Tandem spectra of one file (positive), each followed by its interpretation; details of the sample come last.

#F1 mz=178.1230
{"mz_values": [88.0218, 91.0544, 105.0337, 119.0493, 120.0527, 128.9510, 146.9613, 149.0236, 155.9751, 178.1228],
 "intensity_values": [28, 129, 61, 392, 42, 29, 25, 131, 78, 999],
 "label": ["", "C7H7+", "C7H5O+", "C8H7O+", "", "", "", "", "", "C11H16NO+ (precursor)"]}
Best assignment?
Ion formula C11H16NO+; adduct and structure open. It comes off at 92 s.

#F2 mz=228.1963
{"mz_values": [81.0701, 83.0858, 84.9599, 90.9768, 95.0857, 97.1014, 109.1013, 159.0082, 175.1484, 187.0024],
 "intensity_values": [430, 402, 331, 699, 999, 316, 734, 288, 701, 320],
 "label": ["C6H9+", "C6H11+", "", "", "C7H11+", "C7H13+", "C8H13+", "", "C13H19+", ""]}
Best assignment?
Tentative composition C13H26NO2+. It comes off at 105 s.

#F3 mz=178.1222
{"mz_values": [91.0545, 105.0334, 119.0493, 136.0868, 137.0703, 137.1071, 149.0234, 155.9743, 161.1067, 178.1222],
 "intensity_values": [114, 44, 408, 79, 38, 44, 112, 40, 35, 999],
 "label": ["C7H7+", "C7H5O+", "C8H7O+", "", "", "", "", "", "", "C11H16NO+ (precursor)"]}
What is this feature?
Ion formula C11H16NO+; adduct and structure open. It comes off at 146 s.
Candidates for C11H16NO [M]+, with the chance of each: 0.30 trimethyl(phenacyl)azanium, C[N+](C)(C)CC(=O)c1ccccc1; 0.70 none of these

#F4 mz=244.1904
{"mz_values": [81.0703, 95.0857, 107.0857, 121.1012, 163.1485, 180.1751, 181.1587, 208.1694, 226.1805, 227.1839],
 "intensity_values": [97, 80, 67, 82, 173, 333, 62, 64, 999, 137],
 "label": ["C6H9+", "C7H11+", "C8H11+", "C9H13+", "C12H19+", "C12H22N+", "C12H21O+", "C13H22NO+", "C13H24NO2+", ""]}
Identity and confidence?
Likely formula C13H25NO3 ([M+H]+, ion C13H26NO3+). Class: Fatty Acyls. It comes off at 96 s.
Candidates for C13H25NO3 [M+H]+, with the chance of each: 0.21 13-amino-13-oxotridecanoic acid, NC(=O)CCCCCCCCCCCC(=O)O (in silico); 0.79 none of these

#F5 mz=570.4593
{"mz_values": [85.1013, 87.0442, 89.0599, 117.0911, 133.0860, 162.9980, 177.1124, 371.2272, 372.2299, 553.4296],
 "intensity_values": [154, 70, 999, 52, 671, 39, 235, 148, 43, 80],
 "label": ["C6H13+", "C4H7O2+", "C4H9O2+", "C6H13O2+", "C6H13O3+", "", "C8H17O4+", "C16H35O9+", "", "C29H61O9+"]}
Annotation?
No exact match. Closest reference: Polidocanol, CCCCCCCCCCCCOCCOCCOCCOCCOCCOCCOCCOCCOCCO ([M+NH4]+ 600.4681), shifted by -30.0106 (-CH2O). So [M+NH4]+ of C29H60O9. The link is tentative. It comes off at 153 s.

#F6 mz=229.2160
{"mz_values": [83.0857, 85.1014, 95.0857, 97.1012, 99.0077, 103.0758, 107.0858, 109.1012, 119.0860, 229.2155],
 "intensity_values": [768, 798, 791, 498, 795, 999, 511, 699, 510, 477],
 "label": ["C6H11+", "C6H13+", "C7H11+", "C7H13+", "", "C5H11O2+", "C8H11+", "C8H13+", "", "C14H29O2+ (precursor)"]}
Annotation?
Ion formula C14H29O2+; adduct and structure open. It comes off at 7 s.

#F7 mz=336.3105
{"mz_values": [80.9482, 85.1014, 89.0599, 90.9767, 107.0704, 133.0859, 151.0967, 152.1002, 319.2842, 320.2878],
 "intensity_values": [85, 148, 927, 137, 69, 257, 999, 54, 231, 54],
 "label": ["", "C6H13+", "", "", "C4H11O3+", "", "C6H15O4+", "", "C18H39O4+", ""]}
What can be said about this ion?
[M+NH4]+ of C18H38O4: Triethylene Glycol Monododecyl Ether, CCCCCCCCCCCCOCCOCCOCCO, or an isomer much like it. Class: Organooxygen compounds. It comes off at 151 s.
Candidates for C18H38O4 [M+NH4]+, with the chance of each: 0.36 Triethylene Glycol Monododecyl Ether, CCCCCCCCCCCCOCCOCCOCCO; 0.06 2-[2-[2-(10-methylundecoxy)ethoxy]ethoxy]ethanol, CC(C)CCCCCCCCCOCCOCCOCCO; 0.05 2-[2-[2-(3-methylundecoxy)ethoxy]ethoxy]ethanol, CCCCCCCCC(C)CCOCCOCCOCCO; 0.04 2-[2-[2-(9-methylundecoxy)ethoxy]ethoxy]ethanol, CCC(C)CCCCCCCCOCCOCCOCCO; 0.03 2-[2-[2-(5-methylundecoxy)ethoxy]ethoxy]ethanol, CCCCCCC(C)CCCCOCCOCCOCCO; 0.46 none of these

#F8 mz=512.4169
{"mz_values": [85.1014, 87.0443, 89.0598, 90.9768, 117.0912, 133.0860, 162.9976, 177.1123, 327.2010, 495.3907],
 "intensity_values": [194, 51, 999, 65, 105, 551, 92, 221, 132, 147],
 "label": ["C6H13+", "C4H7O2+", "C4H9O2+", "", "C6H13O2+", "C6H13O3+", "", "C8H17O4+", "C14H31O8+", "C26H55O8+"]}
Identity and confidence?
Level 3: related to the [M+NH4]+ ion of Polidocanol, CCCCCCCCCCCCOCCOCCOCCOCCOCCOCCOCCOCCOCCO, with -C4H8O2 (-88.0524 Da). Formula C26H54O8, [M+NH4]+. Treat the relationship as a lead only. It comes off at 149 s.

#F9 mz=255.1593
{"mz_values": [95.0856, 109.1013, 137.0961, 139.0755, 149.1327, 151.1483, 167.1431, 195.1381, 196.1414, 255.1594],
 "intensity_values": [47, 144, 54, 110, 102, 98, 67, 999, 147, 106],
 "label": ["C7H11+", "C8H13+", "C9H13O+", "C8H11O2+", "C11H17+", "C11H19+", "C11H19O+", "C12H19O2+", "", "C14H23O4+ (precursor)"]}
Which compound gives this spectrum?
Likely formula C14H22O4 ([M+H]+, ion C14H23O4+). It comes off at 109 s.

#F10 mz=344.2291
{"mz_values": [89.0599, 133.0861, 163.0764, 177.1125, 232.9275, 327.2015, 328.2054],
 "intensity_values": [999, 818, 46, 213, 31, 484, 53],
 "label": ["C4H9O2+", "C6H13O3+", "C10H11O2+", "C8H17O4+", "", "C14H31O8+", ""]}
Identity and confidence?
[M+NH4]+ of C14H30O8: heptaethylene glycol, OCCOCCOCCOCCOCCOCCOCCO, or an isomer much like it. It comes off at 62 s.
Candidates for C14H30O8 [M+NH4]+, with the chance of each: 0.48 heptaethylene glycol, OCCOCCOCCOCCOCCOCCOCCO; 0.52 none of these

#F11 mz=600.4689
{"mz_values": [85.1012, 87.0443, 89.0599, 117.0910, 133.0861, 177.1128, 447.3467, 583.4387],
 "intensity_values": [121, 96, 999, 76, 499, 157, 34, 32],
 "label": ["C6H13+", "C4H7O2+", "C4H9O2+", "C6H13O2+", "C6H13O3+", "C8H17O4+", "", ""]}
Identity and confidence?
Likely formula C30H62O10 ([M+NH4]+, ion C30H66NO10+). Class: Organooxygen compounds. It comes off at 148 s.
Candidates for C30H62O10 [M+NH4]+, with the chance of each: 0.51 CCCCCCCCCCOCC(C)OCC(C)OCCOCCOCCOCCOCCOCCOCCO; 0.03 Polidocanol, CCCCCCCCCCCCOCCOCCOCCOCCOCCOCCOCCOCCOCCO; 0.46 none of these

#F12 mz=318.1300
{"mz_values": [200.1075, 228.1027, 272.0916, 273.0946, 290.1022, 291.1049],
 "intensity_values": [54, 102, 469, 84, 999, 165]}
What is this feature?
No confident match or formula. It comes off at 98 s.

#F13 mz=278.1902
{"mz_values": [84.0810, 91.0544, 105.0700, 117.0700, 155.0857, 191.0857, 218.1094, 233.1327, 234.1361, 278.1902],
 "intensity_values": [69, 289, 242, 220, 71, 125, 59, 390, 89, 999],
 "label": ["C5H10N+", "C7H7+ benzyl/tropylium", "C8H9+", "C9H9+", "C12H11+", "C15H11+", "C17H14+•", "C18H17+", "", "C20H24N+ (precursor)"]}
Which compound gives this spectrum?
Neutral formula C20H23N ([M+H]+); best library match Amitriptyline, SMILES c12ccccc1CCc1ccccc1C2=CCCN(C)C. It comes off at 97 s.

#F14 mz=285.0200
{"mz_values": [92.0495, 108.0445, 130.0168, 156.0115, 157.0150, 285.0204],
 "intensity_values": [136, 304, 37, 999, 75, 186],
 "label": ["C6H6N+", "C6H6NO+", "C4H5ClN3+", "C6H6NO2S+", "", "C10H10ClN4O2S+ (precursor)"]}
Which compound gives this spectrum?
C10H9ClN4O2S, seen as [M+H]+. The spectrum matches Sulfachloropyridazine, Nc1ccc(S(=O)(=O)Nc2ccc(Cl)nn2)cc1 (MSI level 2). Ambiguous: Sulfaclozine (Nc1ccc(S(=O)(=O)Nc2cncc(Cl)n2)cc1) fits too. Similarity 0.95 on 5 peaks. It comes off at 79 s.

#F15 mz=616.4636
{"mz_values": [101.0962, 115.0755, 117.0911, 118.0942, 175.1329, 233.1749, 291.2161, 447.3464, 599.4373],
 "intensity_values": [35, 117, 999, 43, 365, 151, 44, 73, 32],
 "label": ["", "C6H11O2+", "C6H13O2+", "", "C9H19O3+", "C12H25O4+", "C15H31O5+", "", ""]}
Identity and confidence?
[M+NH4]+ of C30H62O11: PPG (10), CC(O)COC(C)COC(C)COC(C)COC(C)COC(C)COC(C)COC(C)COC(C)COC(C)CO, or an isomer much like it. Class: Organooxygen compounds. It comes off at 115 s.
Candidates for C30H62O11 [M+NH4]+, with the chance of each: 0.24 PPG (10), CC(O)COC(C)COC(C)COC(C)COC(C)COC(C)COC(C)COC(C)COC(C)COC(C)CO; 0.10 CC(O)COC(C)COC(C)COC(C)COC(C)COCC(C)OCC(C)OCC(C)OCC(C)OCC(C)O; 0.66 none of these

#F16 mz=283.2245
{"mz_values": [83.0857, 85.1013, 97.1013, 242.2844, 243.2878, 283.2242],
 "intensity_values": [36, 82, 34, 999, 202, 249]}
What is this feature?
No annotation. It comes off at 143 s.

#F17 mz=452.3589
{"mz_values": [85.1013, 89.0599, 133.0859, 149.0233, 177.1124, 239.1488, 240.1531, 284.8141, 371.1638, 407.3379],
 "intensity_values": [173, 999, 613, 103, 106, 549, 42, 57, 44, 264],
 "label": ["C6H13+", "C4H9O2+", "C6H13O3+", "", "C8H17O4+", "C10H23O6+", "", "", "", "C22H47O6+"]}
Annotation?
Likely formula C23H46O7 ([M+NH4]+, ion C23H50NO7+). Class: Carboxylic acids and derivatives. It comes off at 159 s.
Candidates for C23H46O7 [M+NH4]+, with the chance of each: 0.08 C=CCCCCCCCCCOCCOCCOCCOCCOCCOCCO; 0.08 CCCCCCCCCCCCOCCOCCOCCOCCOCCOC=O (in silico); 0.84 none of these

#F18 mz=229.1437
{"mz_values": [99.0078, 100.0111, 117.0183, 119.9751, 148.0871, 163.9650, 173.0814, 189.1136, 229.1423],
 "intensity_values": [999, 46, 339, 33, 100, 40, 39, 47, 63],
 "label": ["C4H3O3+", "", "C4H5O4+", "", "", "", "", "C9H17O4+", "C12H21O4+ (precursor)"]}
Best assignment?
Likely formula C12H20O4 ([M+H]+, ion C12H21O4+). Class: Fatty Acyls. It comes off at 130 s.
Candidates for C12H20O4 [M+H]+, with the chance of each: 0.30 bis(2-methylpropyl) (E)-but-2-enedioate, CC(C)COC(=O)C=CC(=O)OCC(C)C; 0.29 Dibutyl maleate, CCCCOC(=O)C=CC(=O)OCCCC; 0.05 bis(2-methylpropyl) 2-methylidenepropanedioate, C=C(C(=O)OCC(C)C)C(=O)OCC(C)C; 0.36 none of these

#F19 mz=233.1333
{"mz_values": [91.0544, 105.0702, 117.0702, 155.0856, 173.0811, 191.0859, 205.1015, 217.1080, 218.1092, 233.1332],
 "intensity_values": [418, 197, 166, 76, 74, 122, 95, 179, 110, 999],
 "label": ["C7H7+", "C8H9+", "C9H9+", "C12H11+", "", "C15H11+", "C16H13+", "", "C17H14+•", "C18H17+ (precursor)"]}
Best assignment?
Ion formula C18H17+; adduct and structure open. It comes off at 97 s.
Candidates, with the chance of each: 0.11 C=CC=C1c2ccccc2CCc2ccccc21 as [M+H]+; 0.03 OCCC=C1c2ccccc2CCc2ccccc21 as [M+H-H2O]+; 0.86 none of these

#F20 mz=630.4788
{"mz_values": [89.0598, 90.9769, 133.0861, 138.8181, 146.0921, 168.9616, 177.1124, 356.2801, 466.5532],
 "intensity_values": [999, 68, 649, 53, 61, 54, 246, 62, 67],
 "label": ["C4H9O2+", "", "C6H13O3+", "", "", "C2HO9+", "C8H17O4+", "", ""]}
Annotation?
Likely formula C31H64O11 ([M+NH4]+, ion C31H68NO11+). Class: Organooxygen compounds. It comes off at 141 s.
Candidates for C31H64O11 [M+NH4]+, with the chance of each: 0.13 CCCCCCCCCCCOCCOCCOCCOCCOCCOCCOCCOCCOCCOCCO; 0.03 CCCCCCCCCC(C)OCCOCCOCCOCCOCCOCCOCCOCCOCCOCCO (in silico); 0.84 none of these

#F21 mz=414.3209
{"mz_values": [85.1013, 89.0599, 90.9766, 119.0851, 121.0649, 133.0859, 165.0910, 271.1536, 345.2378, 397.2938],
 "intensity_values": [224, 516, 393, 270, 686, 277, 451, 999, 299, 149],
 "label": ["C6H13+", "", "", "C9H11+", "C8H9O+", "", "C10H13O2+", "C14H23O5+", "", "C23H41O5+"]}
Best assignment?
Likely formula C23H40O5 ([M+NH4]+, ion C23H44NO5+). It comes off at 145 s.
Candidates for C23H40O5 [M+NH4]+, with the chance of each: 0.30 CCCCCCC(C)(C)c1ccc(OCCOCCOCCOCCO)cc1; 0.70 none of these

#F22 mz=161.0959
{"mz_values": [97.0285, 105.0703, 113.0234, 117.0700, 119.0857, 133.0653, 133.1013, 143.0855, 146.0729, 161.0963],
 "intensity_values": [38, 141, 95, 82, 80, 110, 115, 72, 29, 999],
 "label": ["", "C8H9+", "", "C9H9+", "C9H11+", "C9H9O+", "C10H13+", "C11H11+", "C10H10O+•", "C11H13O+ (precursor)"]}
What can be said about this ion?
Ion formula C11H13O+; adduct and structure open. It comes off at 5 s.

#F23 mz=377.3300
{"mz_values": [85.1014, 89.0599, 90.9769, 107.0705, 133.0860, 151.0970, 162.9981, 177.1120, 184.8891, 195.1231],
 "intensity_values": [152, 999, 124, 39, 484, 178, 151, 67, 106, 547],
 "label": ["C6H13+", "", "", "", "", "C6H15O4+", "", "", "", "C8H19O5+"]}
Which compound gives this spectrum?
Likely formula C21H44O5 ([M+H]+, ion C21H45O5+). Class: Organooxygen compounds. It comes off at 154 s.
Candidates for C21H44O5 [M+H]+, with the chance of each: 0.46 2-[2-[2-(2-tridecoxyethoxy)ethoxy]ethoxy]ethanol, CCCCCCCCCCCCCOCCOCCOCCOCCO; 0.03 2-[2-[2-[2-(11-methyldodecoxy)ethoxy]ethoxy]ethoxy]ethanol, CC(C)CCCCCCCCCCOCCOCCOCCOCCO; 0.51 none of these

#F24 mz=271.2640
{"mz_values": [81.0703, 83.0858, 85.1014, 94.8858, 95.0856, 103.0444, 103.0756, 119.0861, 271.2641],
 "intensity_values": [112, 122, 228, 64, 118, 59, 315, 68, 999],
 "label": ["C6H9+", "C6H11+", "C6H13+", "", "C7H11+", "", "C5H11O2+", "", "C17H35O2+ (precursor)"]}
What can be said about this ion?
Likely formula C17H34O2 ([M+H]+, ion C17H35O2+). Class: Fatty Acyls. It comes off at 5 s.
Candidates for C17H34O2 [M+H]+, with the chance of each: 0.30 Methyl hexadecanoate, CCCCCCCCCCCCCCCC(=O)OC; 0.04 Ethyl pentadecanoate, CCCCCCCCCCCCCCC(=O)OCC; 0.66 none of these

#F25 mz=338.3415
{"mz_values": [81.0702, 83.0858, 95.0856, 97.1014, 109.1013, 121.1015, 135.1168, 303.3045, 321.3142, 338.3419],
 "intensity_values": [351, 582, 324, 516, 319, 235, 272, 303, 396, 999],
 "label": ["C6H9+", "C6H11+", "C7H11+", "C7H13+", "C8H13+", "C9H13+", "C10H15+", "C22H39+", "C22H41O+", "C22H44NO+ (precursor)"]}
Best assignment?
Ion formula C22H44NO+; adduct and structure open. Class: Fatty Acyls. It comes off at 158 s.

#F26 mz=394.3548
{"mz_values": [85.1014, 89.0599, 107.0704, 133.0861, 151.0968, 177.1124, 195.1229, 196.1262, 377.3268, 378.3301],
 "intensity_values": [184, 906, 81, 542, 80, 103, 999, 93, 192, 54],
 "label": ["C6H13+", "", "C4H11O3+", "", "C6H15O4+", "", "C8H19O5+", "", "C21H45O5+", ""]}
Which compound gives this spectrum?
Likely formula C21H44O5 ([M+NH4]+, ion C21H48NO5+). Class: Organooxygen compounds. It comes off at 153 s.
Candidates for C21H44O5 [M+NH4]+, with the chance of each: 0.30 2-[2-[2-(2-tridecoxyethoxy)ethoxy]ethoxy]ethanol, CCCCCCCCCCCCCOCCOCCOCCOCCO; 0.05 2-[2-[2-[2-(11-methyldodecoxy)ethoxy]ethoxy]ethoxy]ethanol, CC(C)CCCCCCCCCCOCCOCCOCCOCCO; 0.65 none of these

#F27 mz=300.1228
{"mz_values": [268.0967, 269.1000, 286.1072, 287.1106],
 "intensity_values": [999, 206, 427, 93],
 "label": ["C16H14NO3+", "", "C16H16NO4+", ""]}
What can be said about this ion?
Likely formula C17H17NO4 ([M+H]+, ion C17H18NO4+). Class: Coumarins and derivatives. It comes off at 111 s.
Candidates for C17H17NO4 [M+H]+, with the chance of each: 0.20 COC(=O)c1cc2cc3c4c(c2oc1=O)CCCN4CCC3 (in silico); 0.80 none of these

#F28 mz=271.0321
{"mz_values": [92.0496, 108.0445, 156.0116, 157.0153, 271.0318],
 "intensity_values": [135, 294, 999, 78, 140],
 "label": ["C6H6N+ (*c1ccc(N)cc1)", "C6H6NO+", "C6H6NO2S+ (*S(=O)(=O)c1ccc(N)cc1)", "", "C9H11N4O2S2+ (precursor)"]}
Best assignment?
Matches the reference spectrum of sulfamethizole. Formula C9H10N4O2S2, ion [M+H]+, structure Cc1nnc(NS(=O)(=O)c2ccc(N)cc2)s1. It comes off at 71 s.

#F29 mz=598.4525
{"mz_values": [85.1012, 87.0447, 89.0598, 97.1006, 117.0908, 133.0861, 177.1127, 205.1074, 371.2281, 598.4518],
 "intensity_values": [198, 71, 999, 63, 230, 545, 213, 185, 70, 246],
 "label": ["C6H13+", "C4H7O2+", "C4H9O2+", "C7H13+", "C6H13O2+", "C6H13O3+", "C8H17O4+", "C9H17O5+", "C16H35O9+", "C30H64NO10+ (precursor)"]}
Identity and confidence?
Likely formula C30H60O10 ([M+NH4]+, ion C30H64NO10+). It comes off at 162 s.
Candidates for C30H60O10 [M+NH4]+, with the chance of each: 0.22 CCCCCCCCCCCCCC(=O)OCCOCCOCCOCCOCCOCCOCCOCCO; 0.78 none of these

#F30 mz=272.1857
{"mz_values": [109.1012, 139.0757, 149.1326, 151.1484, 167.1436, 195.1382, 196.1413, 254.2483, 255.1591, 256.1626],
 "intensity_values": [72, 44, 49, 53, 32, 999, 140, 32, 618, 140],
 "label": ["C8H13+", "C8H11O2+", "C11H17+", "C11H19+", "", "C12H19O2+", "", "", "C14H23O4+", ""]}
Which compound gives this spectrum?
Likely formula C14H22O4 ([M+NH4]+, ion C14H26NO4+). It comes off at 109 s.
Candidates for C14H22O4 [M+NH4]+, with the chance of each: 0.17 CCC1(C(C)C)OC(=O)C(=C(C)OC(C)=O)C1C; 0.06 CC(C)(C)CC(C)(C)C1=CC(=O)OC1CC(=O)O; 0.05 CCC1(CC)OC(=O)C(=C(C)OC(C)=O)C1(C)C; 0.72 none of these

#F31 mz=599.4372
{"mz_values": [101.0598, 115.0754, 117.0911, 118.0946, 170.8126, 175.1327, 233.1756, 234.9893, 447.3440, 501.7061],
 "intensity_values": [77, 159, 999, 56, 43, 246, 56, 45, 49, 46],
 "label": ["C5H9O2+", "C6H11O2+", "C6H13O2+", "", "", "C9H19O3+", "C12H25O4+", "", "", ""]}
What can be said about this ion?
[M+H]+ of C30H62O11: PPG (10), CC(O)COC(C)COC(C)COC(C)COC(C)COC(C)COC(C)COC(C)COC(C)COC(C)CO, or an isomer much like it. Class: Organooxygen compounds. It comes off at 115 s.
Candidates for C30H62O11 [M+H]+, with the chance of each: 0.50 PPG (10), CC(O)COC(C)COC(C)COC(C)COC(C)COC(C)COC(C)COC(C)COC(C)COC(C)CO; 0.09 CC(O)COC(C)COC(C)COC(C)COC(C)COCC(C)OCC(C)OCC(C)OCC(C)OCC(C)O; 0.41 none of these

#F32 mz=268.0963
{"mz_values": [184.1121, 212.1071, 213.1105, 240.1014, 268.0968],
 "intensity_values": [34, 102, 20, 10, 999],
 "label": ["C13H14N+", "C14H14NO+", "", "C15H14NO2+", "C16H14NO3+ (precursor)"]}
Best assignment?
Ion formula C16H14NO3+; adduct and structure open. It comes off at 119 s.
Candidates for C16H15NO4 [M+H-H2O]+, with the chance of each: 0.30 Coumarin 343, O=C(O)c1cc2cc3c4c(c2oc1=O)CCCN4CCC3; 0.70 none of these

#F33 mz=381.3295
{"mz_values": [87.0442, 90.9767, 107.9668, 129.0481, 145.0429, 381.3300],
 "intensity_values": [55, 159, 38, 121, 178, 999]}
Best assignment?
Not annotated. It comes off at 140 s.

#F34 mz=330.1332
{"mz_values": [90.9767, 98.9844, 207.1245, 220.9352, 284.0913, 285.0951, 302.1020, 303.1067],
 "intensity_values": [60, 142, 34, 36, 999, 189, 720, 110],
 "label": ["", "", "", "", "C16H14NO4+", "", "C16H16NO5+", ""]}
What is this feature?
Likely formula C18H19NO5 ([M+H]+, ion C18H20NO5+). It comes off at 98 s.

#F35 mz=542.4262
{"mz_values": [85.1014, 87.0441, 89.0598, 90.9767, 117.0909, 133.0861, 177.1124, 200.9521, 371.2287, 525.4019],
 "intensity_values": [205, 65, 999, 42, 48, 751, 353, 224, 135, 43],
 "label": ["C6H13+", "C4H7O2+", "C4H9O2+", "", "C6H13O2+", "C6H13O3+", "C8H17O4+", "", "C16H35O9+", "C27H57O9+"]}
What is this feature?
Likely formula C27H56O9 ([M+NH4]+, ion C27H60NO9+). Class: Organooxygen compounds. It comes off at 142 s.
Candidates for C27H56O9 [M+NH4]+, with the chance of each: 0.18 CCCCCCCCCCCOCCOCCOCCOCCOCCOCCOCCOCCO; 0.10 CCCCCCCCCC(C)OCCOCCOCCOCCOCCOCCOCCOCCO (in silico); 0.04 CCCCCCCCC(CC)OCCOCCOCCOCCOCCOCCOCCOCCO (in silico); 0.68 none of these

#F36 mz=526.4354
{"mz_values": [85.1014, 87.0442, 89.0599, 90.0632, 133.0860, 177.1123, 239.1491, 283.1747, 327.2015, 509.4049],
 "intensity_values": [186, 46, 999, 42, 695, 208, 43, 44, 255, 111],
 "label": ["C6H13+", "C4H7O2+", "", "", "", "", "C10H23O6+", "C12H27O7+", "C14H31O8+", "C27H57O8+"]}
Identity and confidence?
Likely formula C27H56O8 ([M+NH4]+, ion C27H60NO8+). Class: Organooxygen compounds. It comes off at 152 s.
Candidates for C27H56O8 [M+NH4]+, with the chance of each: 0.19 CCCCCCCCCCCCCOCCOCCOCCOCCOCCOCCOCCO; 0.10 CCCCCCCCCCCC(C)OCCOCCOCCOCCOCCOCCOCCO (in silico); 0.71 none of these

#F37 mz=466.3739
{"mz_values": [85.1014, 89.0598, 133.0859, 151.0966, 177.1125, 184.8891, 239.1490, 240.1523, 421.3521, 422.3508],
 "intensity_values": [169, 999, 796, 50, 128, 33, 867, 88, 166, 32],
 "label": ["C6H13+", "", "", "C6H15O4+", "", "", "C10H23O6+", "", "C23H49O6+", ""]}
Best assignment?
Likely formula C24H48O7 ([M+NH4]+, ion C24H52NO7+). Class: Carboxylic acids and derivatives. It comes off at 160 s.

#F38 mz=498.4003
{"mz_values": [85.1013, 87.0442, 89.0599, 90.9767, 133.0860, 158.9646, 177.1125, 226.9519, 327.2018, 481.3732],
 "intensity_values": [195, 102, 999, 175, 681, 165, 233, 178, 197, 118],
 "label": ["C6H13+", "C4H7O2+", "C4H9O2+", "", "C6H13O3+", "", "C8H17O4+", "", "C14H31O8+", "C25H53O8+"]}
Which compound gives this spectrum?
Likely formula C25H52O8 ([M+NH4]+, ion C25H56NO8+). Class: Organooxygen compounds. It comes off at 142 s.
Candidates for C25H52O8 [M+NH4]+, with the chance of each: 0.50 CCCCCCCCCCCOCCOCCOCCOCCOCCOCCOCCO; 0.50 none of these

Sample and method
Acquired on: Q Exactive
Run type: blank
Study: ONR RatStudy
Accession: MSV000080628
